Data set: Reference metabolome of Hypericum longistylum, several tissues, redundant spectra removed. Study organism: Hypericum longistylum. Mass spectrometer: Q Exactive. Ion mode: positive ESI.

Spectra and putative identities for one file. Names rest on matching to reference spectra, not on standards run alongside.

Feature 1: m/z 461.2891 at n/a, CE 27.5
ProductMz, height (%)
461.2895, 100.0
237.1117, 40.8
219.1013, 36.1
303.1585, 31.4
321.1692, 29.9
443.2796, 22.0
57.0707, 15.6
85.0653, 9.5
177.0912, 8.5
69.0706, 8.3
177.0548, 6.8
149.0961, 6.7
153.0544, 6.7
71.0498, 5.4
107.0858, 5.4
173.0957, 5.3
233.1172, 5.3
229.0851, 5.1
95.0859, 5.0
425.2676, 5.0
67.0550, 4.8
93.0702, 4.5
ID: Ion formula C27H41O6+; adduct and structure open.
Peak formulas, by exact mass: 461.2895 precursor; 443.2796 C27H39O5+ loss of H2O; 425.2676 C27H37O4+ loss of 2 H2O; 321.1692 C18H25O5+; 303.1585 C18H23O4+; 237.1117 C13H17O4+; 233.1172 C14H17O3+; 219.1013 C13H15O3+; 177.0912 C11H13O2+; 177.0548 C10H9O3+; 173.0957 C12H13O+; 153.0544 C8H9O3+; 149.0961 C10H13O+; 107.0858 C8H11+; 95.0859 C7H11+; 93.0702 C7H9+; 85.0653 C5H9O+; 71.0498 C4H7O+; 69.0706 C5H9+; 67.0550 C5H7+; 57.0707 C4H9+

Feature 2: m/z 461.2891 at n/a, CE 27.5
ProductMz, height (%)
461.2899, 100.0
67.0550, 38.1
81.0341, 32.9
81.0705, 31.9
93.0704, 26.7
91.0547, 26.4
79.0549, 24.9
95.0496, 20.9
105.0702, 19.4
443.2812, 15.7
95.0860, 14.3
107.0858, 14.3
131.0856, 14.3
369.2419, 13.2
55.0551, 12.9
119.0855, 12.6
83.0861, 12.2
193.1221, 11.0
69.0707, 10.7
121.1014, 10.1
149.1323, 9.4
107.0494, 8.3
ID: Ion formula C27H41O6+; adduct and structure open.
Peak formulas, by exact mass: 461.2899 precursor; 443.2812 C27H39O5+ loss of H2O; 369.2419 C24H33O3+ loss of C3H8O3; 193.1221 C12H17O2+; 149.1323 C11H17+; 131.0856 C10H11+; 121.1014 C9H13+; 119.0855 C9H11+; 107.0858 C8H11+; 107.0494 C7H7O+; 105.0702 C8H9+; 95.0860 C7H11+; 95.0496 C6H7O+; 93.0704 C7H9+; 91.0547 C7H7+; 83.0861 C6H11+; 81.0705 C6H9+; 81.0341 C5H5O+; 79.0549 C6H7+; 69.0707 C5H9+; 67.0550 C5H7+; 55.0551 C4H7+

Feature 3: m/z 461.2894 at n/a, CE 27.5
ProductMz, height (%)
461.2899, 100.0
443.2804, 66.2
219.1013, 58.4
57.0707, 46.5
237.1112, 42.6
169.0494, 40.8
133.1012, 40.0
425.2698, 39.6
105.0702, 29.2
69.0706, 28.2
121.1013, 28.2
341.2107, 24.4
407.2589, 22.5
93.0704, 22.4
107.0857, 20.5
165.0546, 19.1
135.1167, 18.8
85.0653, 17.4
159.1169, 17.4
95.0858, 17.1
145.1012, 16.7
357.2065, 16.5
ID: Ion formula C27H41O6+; adduct and structure open.
Peak formulas, by exact mass: 461.2899 precursor; 443.2804 C27H39O5+ loss of H2O; 425.2698 C27H37O4+ loss of 2 H2O; 407.2589 C27H35O3+ loss of 3 H2O; 357.2065 C22H29O4+; 341.2107 C22H29O3+; 219.1013 C13H15O3+; 169.0494 C8H9O4+; 165.0546 C9H9O3+; 159.1169 C12H15+; 145.1012 C11H13+; 135.1167 C10H15+; 133.1012 C10H13+; 121.1013 C9H13+; 107.0857 C8H11+; 105.0702 C8H9+; 95.0858 C7H11+; 93.0704 C7H9+; 85.0653 C5H9O+; 69.0706 C5H9+; 57.0707 C4H9+
Possible structures for C27H40O6 [M+H]+ (probability): Hyperielliptone hb, CCC(C)C(=O)C1=C(O)C2(CC3C(CCC3(C)O)C(C)(O)C2)C(=O)C(C)(CC=C(C)C)C1=O (0.21); Hyperielliptone HA, C=C(C)C1CCC(C)(O)C1CC1=C2OC(C(C)(C)O)CC2(C)C(O)=C(C(=O)C(C)CC)C1=O (0.10); other (0.69)

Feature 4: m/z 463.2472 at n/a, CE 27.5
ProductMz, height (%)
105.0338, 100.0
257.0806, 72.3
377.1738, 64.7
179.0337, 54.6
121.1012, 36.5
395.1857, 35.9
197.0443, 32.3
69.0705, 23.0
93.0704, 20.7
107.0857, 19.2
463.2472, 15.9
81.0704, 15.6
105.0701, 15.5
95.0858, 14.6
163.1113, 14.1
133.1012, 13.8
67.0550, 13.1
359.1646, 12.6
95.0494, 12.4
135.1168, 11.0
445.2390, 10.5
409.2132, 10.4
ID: Ion formula probably C29H35O5+.
Peak formulas, by exact mass: 463.2472 precursor; 445.2390 C29H33O4+ loss of H2O; 395.1857 C24H27O5+ loss of C5H8; 377.1738 C24H25O4+ loss of C5H10O; 359.1646 C24H23O3+; 257.0806 C15H13O4+; 197.0443 C9H9O5+; 179.0337 C9H7O4+; 163.1113 C11H15O+; 135.1168 C10H15+; 133.1012 C10H13+; 121.1012 C9H13+; 107.0857 C8H11+; 105.0701 C8H9+; 105.0338 C7H5O+; 95.0858 C7H11+; 95.0494 C6H7O+; 93.0704 C7H9+; 81.0704 C6H9+; 69.0705 C5H9+; 67.0550 C5H7+

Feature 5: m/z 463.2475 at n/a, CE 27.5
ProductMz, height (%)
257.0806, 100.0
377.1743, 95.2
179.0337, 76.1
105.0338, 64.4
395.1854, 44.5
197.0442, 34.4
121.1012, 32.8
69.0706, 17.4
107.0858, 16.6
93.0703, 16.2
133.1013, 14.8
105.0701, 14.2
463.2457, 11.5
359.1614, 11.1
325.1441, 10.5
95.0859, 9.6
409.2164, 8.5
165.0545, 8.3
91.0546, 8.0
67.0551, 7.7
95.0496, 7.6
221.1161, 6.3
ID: Ion formula probably C29H35O5+.
Peak formulas, by exact mass: 463.2457 precursor; 409.2164 C29H29O2+ loss of 3 H2O; 395.1854 C24H27O5+ loss of C5H8; 377.1743 C24H25O4+ loss of C5H10O; 325.1441 C20H21O4+; 257.0806 C15H13O4+; 197.0442 C9H9O5+; 179.0337 C9H7O4+; 165.0545 C9H9O3+; 133.1013 C10H13+; 121.1012 C9H13+; 107.0858 C8H11+; 105.0701 C8H9+; 105.0338 C7H5O+; 95.0859 C7H11+; 95.0496 C6H7O+; 93.0703 C7H9+; 91.0546 C7H7+; 69.0706 C5H9+; 67.0551 C5H7+

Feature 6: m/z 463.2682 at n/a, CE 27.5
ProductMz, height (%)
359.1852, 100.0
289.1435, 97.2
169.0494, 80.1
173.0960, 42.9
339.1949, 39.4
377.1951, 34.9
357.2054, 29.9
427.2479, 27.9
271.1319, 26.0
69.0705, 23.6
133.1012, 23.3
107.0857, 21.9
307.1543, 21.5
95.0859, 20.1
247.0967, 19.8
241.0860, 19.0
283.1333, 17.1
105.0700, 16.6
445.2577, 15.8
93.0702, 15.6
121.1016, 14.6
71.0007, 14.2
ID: Ion formula probably C26H39O7+.
Peak formulas, by exact mass: 445.2577 C26H37O6+ loss of H2O; 427.2479 C26H35O5+ loss of 2 H2O; 377.1951 C21H29O6+ loss of C5H10O; 359.1852 C21H27O5+; 357.2054 C22H29O4+; 307.1543 C17H23O5+; 289.1435 C17H21O4+; 247.0967 C14H15O4+; 241.0860 C15H13O3+; 173.0960 C12H13O+; 169.0494 C8H9O4+; 133.1012 C10H13+; 121.1016 C9H13+; 107.0857 C8H11+; 105.0700 C8H9+; 95.0859 C7H11+; 93.0702 C7H9+; 69.0705 C5H9+

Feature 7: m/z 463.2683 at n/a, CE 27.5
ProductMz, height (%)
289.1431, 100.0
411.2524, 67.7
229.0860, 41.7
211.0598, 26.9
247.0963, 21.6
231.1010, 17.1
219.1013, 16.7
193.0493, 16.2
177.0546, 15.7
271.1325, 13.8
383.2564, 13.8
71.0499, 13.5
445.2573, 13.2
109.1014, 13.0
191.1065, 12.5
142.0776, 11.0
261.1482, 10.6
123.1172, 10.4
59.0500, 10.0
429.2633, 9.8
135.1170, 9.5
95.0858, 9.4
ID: Ion formula probably C26H39O7+.
Peak formulas, by exact mass: 445.2573 C26H37O6+ loss of H2O; 289.1431 C17H21O4+; 271.1325 C17H19O3+; 261.1482 C16H21O3+; 247.0963 C14H15O4+; 231.1010 C14H15O3+; 229.0860 C14H13O3+; 219.1013 C13H15O3+; 211.0598 C10H11O5+; 193.0493 C10H9O4+; 191.1065 C12H15O2+; 177.0546 C10H9O3+; 142.0776 C11H10+•; 135.1170 C10H15+; 123.1172 C9H15+; 109.1014 C8H13+; 95.0858 C7H11+; 71.0499 C4H7O+; 59.0500 C3H7O+

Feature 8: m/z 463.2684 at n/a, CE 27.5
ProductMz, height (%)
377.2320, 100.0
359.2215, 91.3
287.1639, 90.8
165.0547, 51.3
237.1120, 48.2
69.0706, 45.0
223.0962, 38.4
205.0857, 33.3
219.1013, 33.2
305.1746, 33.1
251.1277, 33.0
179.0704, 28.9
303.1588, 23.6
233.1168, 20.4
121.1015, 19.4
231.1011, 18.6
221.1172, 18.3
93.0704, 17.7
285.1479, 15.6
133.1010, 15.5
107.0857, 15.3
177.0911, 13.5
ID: Ion formula C26H39O7+; adduct and structure open.
Peak formulas, by exact mass: 377.2320 C22H33O5+ loss of C4H6O2; 359.2215 C22H31O4+; 305.1746 C18H25O4+; 303.1588 C18H23O4+; 287.1639 C18H23O3+; 285.1479 C18H21O3+; 251.1277 C14H19O4+; 237.1120 C13H17O4+; 233.1168 C14H17O3+; 231.1011 C14H15O3+; 223.0962 C12H15O4+; 221.1172 C13H17O3+; 219.1013 C13H15O3+; 205.0857 C12H13O3+; 179.0704 C10H11O3+; 177.0911 C11H13O2+; 165.0547 C9H9O3+; 133.1010 C10H13+; 121.1015 C9H13+; 107.0857 C8H11+; 93.0704 C7H9+; 69.0706 C5H9+

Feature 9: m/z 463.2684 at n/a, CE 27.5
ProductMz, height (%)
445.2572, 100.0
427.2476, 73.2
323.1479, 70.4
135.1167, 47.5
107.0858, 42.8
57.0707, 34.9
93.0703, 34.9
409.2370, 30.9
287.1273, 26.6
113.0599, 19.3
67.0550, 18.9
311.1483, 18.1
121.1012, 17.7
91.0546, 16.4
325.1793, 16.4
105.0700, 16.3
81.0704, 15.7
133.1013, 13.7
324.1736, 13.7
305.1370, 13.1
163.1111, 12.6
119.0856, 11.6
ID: Ion formula C26H39O7+; adduct and structure open.
Peak formulas, by exact mass: 445.2572 C26H37O6+ loss of H2O; 427.2476 C26H35O5+ loss of 2 H2O; 409.2370 C26H33O4+ loss of 3 H2O; 311.1483 C16H23O6+; 287.1273 C17H19O4+; 163.1111 C11H15O+; 135.1167 C10H15+; 133.1013 C10H13+; 121.1012 C9H13+; 119.0856 C9H11+; 113.0599 C6H9O2+; 107.0858 C8H11+; 105.0700 C8H9+; 93.0703 C7H9+; 91.0546 C7H7+; 81.0704 C6H9+; 67.0550 C5H7+; 57.0707 C4H9+

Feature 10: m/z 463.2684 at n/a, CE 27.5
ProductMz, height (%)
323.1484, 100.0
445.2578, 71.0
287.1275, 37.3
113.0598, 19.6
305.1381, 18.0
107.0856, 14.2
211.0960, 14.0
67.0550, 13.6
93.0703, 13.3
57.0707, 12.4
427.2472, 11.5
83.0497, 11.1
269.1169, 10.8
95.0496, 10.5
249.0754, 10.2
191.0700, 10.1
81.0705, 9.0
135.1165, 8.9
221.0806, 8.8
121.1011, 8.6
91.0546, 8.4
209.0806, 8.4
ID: Ion formula C26H39O7+; adduct and structure open.
Peak formulas, by exact mass: 445.2578 C26H37O6+ loss of H2O; 427.2472 C26H35O5+ loss of 2 H2O; 323.1484 C17H23O6+; 305.1381 C17H21O5+; 287.1275 C17H19O4+; 249.0754 C13H13O5+; 221.0806 C12H13O4+; 211.0960 C11H15O4+; 209.0806 C11H13O4+; 191.0700 C11H11O3+; 135.1165 C10H15+; 121.1011 C9H13+; 113.0598 C6H9O2+; 107.0856 C8H11+; 95.0496 C6H7O+; 93.0703 C7H9+; 91.0546 C7H7+; 83.0497 C5H7O+; 81.0705 C6H9+; 67.0550 C5H7+; 57.0707 C4H9+

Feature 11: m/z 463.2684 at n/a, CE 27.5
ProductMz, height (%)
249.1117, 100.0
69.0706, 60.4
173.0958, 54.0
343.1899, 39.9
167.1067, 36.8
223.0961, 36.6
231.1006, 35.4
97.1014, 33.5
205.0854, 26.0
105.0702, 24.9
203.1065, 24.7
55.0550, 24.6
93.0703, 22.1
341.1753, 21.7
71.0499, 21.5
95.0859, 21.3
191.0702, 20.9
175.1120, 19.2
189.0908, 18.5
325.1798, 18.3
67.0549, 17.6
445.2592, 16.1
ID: Ion formula C26H39O7+; adduct and structure open.
Peak formulas, by exact mass: 445.2592 C26H37O6+ loss of H2O; 343.1899 C21H27O4+; 249.1117 C14H17O4+; 223.0961 C12H15O4+; 205.0854 C12H13O3+; 203.1065 C13H15O2+; 191.0702 C11H11O3+; 189.0908 C12H13O2+; 175.1120 C12H15O+; 173.0958 C12H13O+; 167.1067 C10H15O2+; 105.0702 C8H9+; 97.1014 C7H13+; 95.0859 C7H11+; 93.0703 C7H9+; 71.0499 C4H7O+; 69.0706 C5H9+; 67.0549 C5H7+; 55.0550 C4H7+

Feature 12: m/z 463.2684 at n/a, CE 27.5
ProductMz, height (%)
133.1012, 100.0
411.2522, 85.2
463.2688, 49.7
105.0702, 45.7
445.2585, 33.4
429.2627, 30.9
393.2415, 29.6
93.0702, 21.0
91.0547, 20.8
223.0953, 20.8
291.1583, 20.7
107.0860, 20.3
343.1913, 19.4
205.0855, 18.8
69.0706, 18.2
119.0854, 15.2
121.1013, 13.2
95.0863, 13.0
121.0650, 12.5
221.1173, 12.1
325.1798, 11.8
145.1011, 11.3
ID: Ion formula C26H39O7+; adduct and structure open.
Peak formulas, by exact mass: 463.2688 precursor; 445.2585 C26H37O6+ loss of H2O; 343.1913 C21H27O4+; 291.1583 C17H23O4+; 221.1173 C13H17O3+; 205.0855 C12H13O3+; 145.1011 C11H13+; 133.1012 C10H13+; 121.1013 C9H13+; 121.0650 C8H9O+; 119.0854 C9H11+; 107.0860 C8H11+; 105.0702 C8H9+; 95.0863 C7H11+; 93.0702 C7H9+; 91.0547 C7H7+; 69.0706 C5H9+

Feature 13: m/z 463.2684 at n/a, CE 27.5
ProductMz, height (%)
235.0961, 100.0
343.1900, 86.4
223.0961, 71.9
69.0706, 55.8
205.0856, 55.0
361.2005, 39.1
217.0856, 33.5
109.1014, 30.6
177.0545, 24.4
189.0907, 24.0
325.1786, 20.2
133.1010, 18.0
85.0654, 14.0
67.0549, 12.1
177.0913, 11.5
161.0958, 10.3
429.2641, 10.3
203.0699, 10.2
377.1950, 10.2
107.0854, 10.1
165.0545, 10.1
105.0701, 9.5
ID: Ion formula C26H39O7+; adduct and structure open.
Peak formulas, by exact mass: 377.1950 C21H29O6+ loss of C5H10O; 361.2005 C21H29O5+; 343.1900 C21H27O4+; 235.0961 C13H15O4+; 223.0961 C12H15O4+; 217.0856 C13H13O3+; 205.0856 C12H13O3+; 203.0699 C12H11O3+; 189.0907 C12H13O2+; 177.0913 C11H13O2+; 177.0545 C10H9O3+; 165.0545 C9H9O3+; 161.0958 C11H13O+; 133.1010 C10H13+; 109.1014 C8H13+; 107.0854 C8H11+; 105.0701 C8H9+; 85.0654 C5H9O+; 69.0706 C5H9+; 67.0549 C5H7+

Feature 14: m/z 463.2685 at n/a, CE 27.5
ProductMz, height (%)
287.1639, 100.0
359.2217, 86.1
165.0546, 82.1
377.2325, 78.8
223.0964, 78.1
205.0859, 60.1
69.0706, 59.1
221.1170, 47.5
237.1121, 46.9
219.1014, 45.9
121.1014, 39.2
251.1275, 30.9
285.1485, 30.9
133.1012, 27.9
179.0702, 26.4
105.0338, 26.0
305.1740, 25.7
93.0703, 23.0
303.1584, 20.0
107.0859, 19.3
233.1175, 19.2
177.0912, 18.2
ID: Ion formula C26H39O7+; adduct and structure open.
Peak formulas, by exact mass: 377.2325 C22H33O5+ loss of C4H6O2; 359.2217 C22H31O4+; 305.1740 C18H25O4+; 303.1584 C18H23O4+; 287.1639 C18H23O3+; 285.1485 C18H21O3+; 251.1275 C14H19O4+; 237.1121 C13H17O4+; 233.1175 C14H17O3+; 223.0964 C12H15O4+; 221.1170 C13H17O3+; 219.1014 C13H15O3+; 205.0859 C12H13O3+; 179.0702 C10H11O3+; 177.0912 C11H13O2+; 165.0546 C9H9O3+; 133.1012 C10H13+; 121.1014 C9H13+; 107.0859 C8H11+; 105.0338 C7H5O+; 93.0703 C7H9+; 69.0706 C5H9+

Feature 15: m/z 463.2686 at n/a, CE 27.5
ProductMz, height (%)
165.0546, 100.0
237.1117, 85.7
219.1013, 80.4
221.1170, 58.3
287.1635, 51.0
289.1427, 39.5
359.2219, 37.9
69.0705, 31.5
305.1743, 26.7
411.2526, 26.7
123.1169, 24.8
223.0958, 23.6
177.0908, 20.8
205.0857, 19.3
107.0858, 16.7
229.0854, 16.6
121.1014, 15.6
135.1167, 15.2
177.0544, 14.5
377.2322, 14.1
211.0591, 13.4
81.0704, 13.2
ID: Ion formula C26H39O7+; adduct and structure open.
Peak formulas, by exact mass: 377.2322 C22H33O5+ loss of C4H6O2; 359.2219 C22H31O4+; 305.1743 C18H25O4+; 289.1427 C17H21O4+; 287.1635 C18H23O3+; 237.1117 C13H17O4+; 229.0854 C14H13O3+; 223.0958 C12H15O4+; 221.1170 C13H17O3+; 219.1013 C13H15O3+; 205.0857 C12H13O3+; 177.0908 C11H13O2+; 177.0544 C10H9O3+; 165.0546 C9H9O3+; 135.1167 C10H15+; 123.1169 C9H15+; 121.1014 C9H13+; 107.0858 C8H11+; 81.0704 C6H9+; 69.0705 C5H9+

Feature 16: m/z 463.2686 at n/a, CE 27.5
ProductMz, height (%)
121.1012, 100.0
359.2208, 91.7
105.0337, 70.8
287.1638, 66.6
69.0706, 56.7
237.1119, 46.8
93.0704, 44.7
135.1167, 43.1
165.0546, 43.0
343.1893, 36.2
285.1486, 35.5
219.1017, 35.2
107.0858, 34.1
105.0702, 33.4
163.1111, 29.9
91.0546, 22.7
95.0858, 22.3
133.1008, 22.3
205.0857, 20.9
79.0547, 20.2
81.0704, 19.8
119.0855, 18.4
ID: Ion formula C26H39O7+; adduct and structure open.
Peak formulas, by exact mass: 359.2208 C22H31O4+; 287.1638 C18H23O3+; 285.1486 C18H21O3+; 237.1119 C13H17O4+; 219.1017 C13H15O3+; 205.0857 C12H13O3+; 165.0546 C9H9O3+; 163.1111 C11H15O+; 135.1167 C10H15+; 133.1008 C10H13+; 121.1012 C9H13+; 119.0855 C9H11+; 107.0858 C8H11+; 105.0702 C8H9+; 105.0337 C7H5O+; 95.0858 C7H11+; 93.0704 C7H9+; 91.0546 C7H7+; 81.0704 C6H9+; 79.0547 C6H7+; 69.0706 C5H9+

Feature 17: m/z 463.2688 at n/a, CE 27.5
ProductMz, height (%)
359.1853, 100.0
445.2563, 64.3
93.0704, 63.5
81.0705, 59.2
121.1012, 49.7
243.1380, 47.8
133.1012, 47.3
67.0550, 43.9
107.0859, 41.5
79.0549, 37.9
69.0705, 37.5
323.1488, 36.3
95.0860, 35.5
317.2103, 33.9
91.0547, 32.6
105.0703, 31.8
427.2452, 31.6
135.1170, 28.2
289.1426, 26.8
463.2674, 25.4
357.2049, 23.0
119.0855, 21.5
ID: Ion formula C26H39O7+; adduct and structure open.
Peak formulas, by exact mass: 463.2674 precursor; 359.1853 C21H27O5+; 323.1488 C17H23O6+; 317.2103 C20H29O3+; 289.1426 C17H21O4+; 243.1380 C16H19O2+; 135.1170 C10H15+; 133.1012 C10H13+; 121.1012 C9H13+; 119.0855 C9H11+; 107.0859 C8H11+; 105.0703 C8H9+; 95.0860 C7H11+; 93.0704 C7H9+; 91.0547 C7H7+; 81.0705 C6H9+; 79.0549 C6H7+; 69.0705 C5H9+; 67.0550 C5H7+

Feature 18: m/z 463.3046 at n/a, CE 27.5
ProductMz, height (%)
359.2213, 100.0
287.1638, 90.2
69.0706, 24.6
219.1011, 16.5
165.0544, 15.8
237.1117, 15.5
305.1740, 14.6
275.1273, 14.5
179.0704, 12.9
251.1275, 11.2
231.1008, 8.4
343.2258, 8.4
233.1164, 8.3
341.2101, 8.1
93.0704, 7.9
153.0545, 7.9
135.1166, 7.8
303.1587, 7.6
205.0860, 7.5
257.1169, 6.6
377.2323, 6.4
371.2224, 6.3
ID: Ion formula C27H43O6+; adduct and structure open.
Peak formulas, by exact mass: 377.2323 C22H33O5+ loss of C5H10O; 359.2213 C22H31O4+; 343.2258 C22H31O3+; 305.1740 C18H25O4+; 303.1587 C18H23O4+; 287.1638 C18H23O3+; 275.1273 C16H19O4+; 251.1275 C14H19O4+; 237.1117 C13H17O4+; 219.1011 C13H15O3+; 205.0860 C12H13O3+; 179.0704 C10H11O3+; 165.0544 C9H9O3+; 153.0545 C8H9O3+; 135.1166 C10H15+; 93.0704 C7H9+; 69.0706 C5H9+

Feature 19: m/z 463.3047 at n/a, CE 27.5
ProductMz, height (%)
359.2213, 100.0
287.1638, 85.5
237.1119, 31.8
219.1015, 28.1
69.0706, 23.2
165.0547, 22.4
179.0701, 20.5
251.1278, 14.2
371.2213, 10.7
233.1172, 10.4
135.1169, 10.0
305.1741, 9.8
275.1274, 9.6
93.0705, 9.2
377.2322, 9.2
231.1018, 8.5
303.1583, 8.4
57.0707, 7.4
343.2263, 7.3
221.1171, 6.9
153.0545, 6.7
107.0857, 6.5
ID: C27H43O6+; most likely C27H42O6 as [M+H]+. No structure assigned.
Peak formulas, by exact mass: 377.2322 C22H33O5+ loss of C5H10O; 359.2213 C22H31O4+; 343.2263 C22H31O3+; 305.1741 C18H25O4+; 303.1583 C18H23O4+; 287.1638 C18H23O3+; 275.1274 C16H19O4+; 251.1278 C14H19O4+; 237.1119 C13H17O4+; 233.1172 C14H17O3+; 231.1018 C14H15O3+; 221.1171 C13H17O3+; 219.1015 C13H15O3+; 179.0701 C10H11O3+; 165.0547 C9H9O3+; 153.0545 C8H9O3+; 135.1169 C10H15+; 107.0857 C8H11+; 93.0705 C7H9+; 69.0706 C5H9+; 57.0707 C4H9+

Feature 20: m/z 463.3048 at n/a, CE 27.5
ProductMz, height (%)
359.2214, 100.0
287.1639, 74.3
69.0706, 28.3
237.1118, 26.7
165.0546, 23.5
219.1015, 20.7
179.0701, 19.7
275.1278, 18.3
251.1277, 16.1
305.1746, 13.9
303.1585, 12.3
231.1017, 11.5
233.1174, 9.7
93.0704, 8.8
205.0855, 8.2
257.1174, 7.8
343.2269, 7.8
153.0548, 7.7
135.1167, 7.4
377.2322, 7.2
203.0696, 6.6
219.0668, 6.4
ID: Ion formula C27H43O6+; adduct and structure open.
Peak formulas, by exact mass: 377.2322 C22H33O5+ loss of C5H10O; 359.2214 C22H31O4+; 343.2269 C22H31O3+; 305.1746 C18H25O4+; 303.1585 C18H23O4+; 287.1639 C18H23O3+; 275.1278 C16H19O4+; 251.1277 C14H19O4+; 237.1118 C13H17O4+; 233.1174 C14H17O3+; 231.1017 C14H15O3+; 219.1015 C13H15O3+; 205.0855 C12H13O3+; 203.0696 C12H11O3+; 179.0701 C10H11O3+; 165.0546 C9H9O3+; 153.0548 C8H9O3+; 135.1167 C10H15+; 93.0704 C7H9+; 69.0706 C5H9+

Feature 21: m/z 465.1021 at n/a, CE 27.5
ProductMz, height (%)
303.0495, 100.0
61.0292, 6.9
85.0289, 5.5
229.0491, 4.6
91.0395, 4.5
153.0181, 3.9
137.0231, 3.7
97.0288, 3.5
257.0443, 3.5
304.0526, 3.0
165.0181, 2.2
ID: Putatively Hyperoside (C21H20O12, [M+H]+): O=c1c(OC2OC(CO)C(O)C(O)C2O)c(-c2ccc(O)c(O)c2)oc2cc(O)cc(O)c12 Ambiguous: Isoquercitroside (O=c1c(OC2OC(C(O)CO)C(O)C2O)c(-c2ccc(O)c(O)c2)oc2cc(O)cc(O)c12) fits too. Belongs to Phenylpropanoids and polyketides / Flavonoids.
Peak formulas, by exact mass: 303.0495 C15H11O7+; 257.0443 C14H9O5+; 229.0491 C13H9O4+; 165.0181 C8H5O4+; 153.0181 C7H5O4+; 137.0231 C7H5O3+; 97.0288 C5H5O2+; 91.0395 C3H7O3+; 85.0289 C4H5O2+; 61.0292 C2H5O2+

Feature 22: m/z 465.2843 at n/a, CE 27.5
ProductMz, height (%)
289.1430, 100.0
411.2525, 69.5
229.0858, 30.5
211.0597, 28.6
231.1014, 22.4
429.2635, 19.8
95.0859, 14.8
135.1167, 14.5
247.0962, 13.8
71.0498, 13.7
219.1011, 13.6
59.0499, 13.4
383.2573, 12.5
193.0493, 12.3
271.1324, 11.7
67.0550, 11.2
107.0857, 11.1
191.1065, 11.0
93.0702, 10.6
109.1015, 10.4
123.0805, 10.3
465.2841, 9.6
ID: Ion formula probably C26H41O7+.
Peak formulas, by exact mass: 465.2841 precursor; 429.2635 C26H37O5+ loss of 2 H2O; 411.2525 C26H35O4+ loss of 3 H2O; 383.2573 C25H35O3+ loss of CH6O4; 289.1430 C17H21O4+; 247.0962 C14H15O4+; 231.1014 C14H15O3+; 229.0858 C14H13O3+; 219.1011 C13H15O3+; 211.0597 C10H11O5+; 193.0493 C10H9O4+; 191.1065 C12H15O2+; 135.1167 C10H15+; 123.0805 C8H11O+; 109.1015 C8H13+; 107.0857 C8H11+; 95.0859 C7H11+; 93.0702 C7H9+; 71.0498 C4H7O+; 67.0550 C5H7+; 59.0499 C3H7O+

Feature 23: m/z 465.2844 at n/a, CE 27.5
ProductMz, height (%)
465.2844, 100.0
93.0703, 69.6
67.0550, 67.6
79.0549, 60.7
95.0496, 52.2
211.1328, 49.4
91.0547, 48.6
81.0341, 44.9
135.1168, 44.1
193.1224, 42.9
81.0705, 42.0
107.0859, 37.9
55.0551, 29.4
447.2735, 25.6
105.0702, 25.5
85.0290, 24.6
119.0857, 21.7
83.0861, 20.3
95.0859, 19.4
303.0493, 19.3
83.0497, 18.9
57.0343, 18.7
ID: Ion formula C26H41O7+; adduct and structure open.
Peak formulas, by exact mass: 465.2844 precursor; 447.2735 C26H39O6+ loss of H2O; 211.1328 C12H19O3+; 193.1224 C12H17O2+; 135.1168 C10H15+; 119.0857 C9H11+; 107.0859 C8H11+; 105.0702 C8H9+; 95.0859 C7H11+; 95.0496 C6H7O+; 93.0703 C7H9+; 91.0547 C7H7+; 85.0290 C4H5O2+; 83.0861 C6H11+; 83.0497 C5H7O+; 81.0705 C6H9+; 81.0341 C5H5O+; 79.0549 C6H7+; 67.0550 C5H7+; 57.0343 C3H5O+; 55.0551 C4H7+

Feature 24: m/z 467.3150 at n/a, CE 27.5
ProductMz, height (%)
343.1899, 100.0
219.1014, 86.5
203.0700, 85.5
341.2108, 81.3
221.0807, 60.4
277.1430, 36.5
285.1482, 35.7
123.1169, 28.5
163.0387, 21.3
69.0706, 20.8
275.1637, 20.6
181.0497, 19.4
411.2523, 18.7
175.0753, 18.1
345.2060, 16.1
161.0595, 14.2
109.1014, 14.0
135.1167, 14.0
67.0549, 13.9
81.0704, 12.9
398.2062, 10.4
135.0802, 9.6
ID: C30H43O4+; most likely C30H42O4 as [M+H]+. No structure assigned.
Peak formulas, by exact mass: 411.2523 C26H35O4+ loss of C4H8; 345.2060 C21H29O4+; 343.1899 C21H27O4+; 341.2108 C22H29O3+; 285.1482 C18H21O3+; 277.1430 C16H21O4+; 275.1637 C17H23O3+; 221.0807 C12H13O4+; 219.1014 C13H15O3+; 203.0700 C12H11O3+; 181.0497 C9H9O4+; 175.0753 C11H11O2+; 163.0387 C9H7O3+; 161.0595 C10H9O2+; 135.1167 C10H15+; 135.0802 C9H11O+; 123.1169 C9H15+; 109.1014 C8H13+; 81.0704 C6H9+; 69.0706 C5H9+; 67.0549 C5H7+

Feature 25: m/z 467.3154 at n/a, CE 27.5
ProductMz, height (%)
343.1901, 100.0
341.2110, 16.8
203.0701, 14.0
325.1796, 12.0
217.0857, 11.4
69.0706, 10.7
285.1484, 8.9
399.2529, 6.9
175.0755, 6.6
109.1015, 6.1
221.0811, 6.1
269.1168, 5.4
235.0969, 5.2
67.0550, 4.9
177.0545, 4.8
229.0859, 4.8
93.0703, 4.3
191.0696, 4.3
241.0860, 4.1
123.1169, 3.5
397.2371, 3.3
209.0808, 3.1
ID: C30H43O4+; most likely C30H42O4 as [M+H]+. No structure assigned.
Peak formulas, by exact mass: 399.2529 C25H35O4+ loss of C5H8; 343.1901 C21H27O4+; 341.2110 C22H29O3+; 325.1796 C21H25O3+; 285.1484 C18H21O3+; 269.1168 C17H17O3+; 241.0860 C15H13O3+; 235.0969 C13H15O4+; 229.0859 C14H13O3+; 221.0811 C12H13O4+; 217.0857 C13H13O3+; 203.0701 C12H11O3+; 191.0696 C11H11O3+; 177.0545 C10H9O3+; 175.0755 C11H11O2+; 109.1015 C8H13+; 93.0703 C7H9+; 69.0706 C5H9+; 67.0550 C5H7+
